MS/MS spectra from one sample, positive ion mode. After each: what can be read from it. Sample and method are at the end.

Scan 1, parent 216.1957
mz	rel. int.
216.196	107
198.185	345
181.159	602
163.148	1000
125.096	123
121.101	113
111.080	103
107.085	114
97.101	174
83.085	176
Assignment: Composition C12H26NO2+; not identified further. Elutes at 5.9 min.
Fragment ions: 216.196 precursor; 198.185 C12H24NO+; 181.159 C12H21O+; 163.148 C12H19+; 121.101 C9H13+; 111.080 C7H11O+; 107.085 C8H11+; 97.101 C7H13+; 83.085 C6H11+

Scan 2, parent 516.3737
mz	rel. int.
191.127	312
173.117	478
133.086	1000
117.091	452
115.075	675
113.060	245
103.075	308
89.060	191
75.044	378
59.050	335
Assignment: Likely formula C24H50O10 ([M+NH4]+, ion C24H54NO10+). Elutes at 6.0 min.
Fragment ions: 191.127 C9H19O4+; 173.117 C9H17O3+; 133.086 C6H13O3+; 117.091 C6H13O2+; 115.075 C6H11O2+; 113.060 C6H9O2+; 103.075 C5H11O2+; 89.060 C4H9O2+; 75.044 C3H7O2+; 59.050 C3H7O+

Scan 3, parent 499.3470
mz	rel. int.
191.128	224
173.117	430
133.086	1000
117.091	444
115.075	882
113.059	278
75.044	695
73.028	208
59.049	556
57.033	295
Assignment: Composition C24H51O10+; not identified further. Elutes at 6.0 min.
Fragment ions: 191.128 C9H19O4+; 173.117 C9H17O3+; 133.086 C6H13O3+; 117.091 C6H13O2+; 115.075 C6H11O2+; 113.059 C6H9O2+; 75.044 C3H7O2+; 73.028 C3H5O2+; 59.049 C3H7O+; 57.033 C3H5O+

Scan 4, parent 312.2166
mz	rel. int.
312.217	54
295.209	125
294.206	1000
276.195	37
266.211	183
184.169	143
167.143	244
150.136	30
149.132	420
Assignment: Composition C17H30NO4+; not identified further. Elutes at 6.0 min.
Fragment ions: 312.217 precursor; 294.206 C17H28NO3+; 266.211 C16H28NO2+; 184.169 C11H22NO+; 167.143 C11H19O+; 149.132 C11H17+

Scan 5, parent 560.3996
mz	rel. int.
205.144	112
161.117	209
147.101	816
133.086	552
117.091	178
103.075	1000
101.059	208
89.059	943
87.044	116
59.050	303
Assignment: Likely formula C26H54O11 ([M+NH4]+, ion C26H58NO11+). Class: Organooxygen compounds. Elutes at 6.1 min.
Fragment ions: 205.144 C10H21O4+; 161.117 C8H17O3+; 147.101 C7H15O3+; 133.086 C6H13O3+; 117.091 C6H13O2+; 103.075 C5H11O2+; 101.059 C5H9O2+; 89.059 C4H9O2+; 87.044 C4H7O2+; 59.050 C3H7O+

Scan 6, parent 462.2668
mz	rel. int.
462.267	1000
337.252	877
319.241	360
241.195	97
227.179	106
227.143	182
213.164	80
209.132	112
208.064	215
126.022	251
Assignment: Ion formula probably C26H40NO4S+. Elutes at 6.2 min.
Fragment ions: 462.267 precursor; 337.252 C24H33O+; 319.241 C24H31+; 241.195 C18H25+; 227.179 C17H23+; 227.143 C16H19O+; 213.164 C16H21+; 209.132 C16H17+; 208.064 C7H14NO4S+; 126.022 C2H8NO3S+

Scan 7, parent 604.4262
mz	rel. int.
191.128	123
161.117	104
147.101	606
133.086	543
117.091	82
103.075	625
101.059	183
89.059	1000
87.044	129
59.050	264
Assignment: Likely formula C28H58O12 ([M+NH4]+, ion C28H62NO12+). Class: Organooxygen compounds. Elutes at 6.2 min.
Fragment ions: 191.128 C9H19O4+; 161.117 C8H17O3+; 147.101 C7H15O3+; 133.086 C6H13O3+; 117.091 C6H13O2+; 103.075 C5H11O2+; 101.059 C5H9O2+; 89.059 C4H9O2+; 87.044 C4H7O2+; 59.050 C3H7O+

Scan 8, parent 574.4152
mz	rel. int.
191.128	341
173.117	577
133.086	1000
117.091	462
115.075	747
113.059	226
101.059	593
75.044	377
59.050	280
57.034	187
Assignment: Likely formula C27H56O11 ([M+NH4]+, ion C27H60NO11+). Elutes at 6.5 min.
Fragment ions: 191.128 C9H19O4+; 173.117 C9H17O3+; 133.086 C6H13O3+; 117.091 C6H13O2+; 115.075 C6H11O2+; 113.059 C6H9O2+; 101.059 C5H9O2+; 75.044 C3H7O2+; 59.050 C3H7O+; 57.034 C3H5O+

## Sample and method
Source given for the study: environmental samples
Instrument: LTQ Orbitrap Elite
Preparation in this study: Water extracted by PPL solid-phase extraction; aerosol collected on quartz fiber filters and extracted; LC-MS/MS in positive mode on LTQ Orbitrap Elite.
Run details: method: LC-MS/MS positive mode, LTQ Orbitrap Elite; latitude and longitude as deposited: 32.63 N, 117.14 W; material: aerosol; setting: coastal air
Dataset: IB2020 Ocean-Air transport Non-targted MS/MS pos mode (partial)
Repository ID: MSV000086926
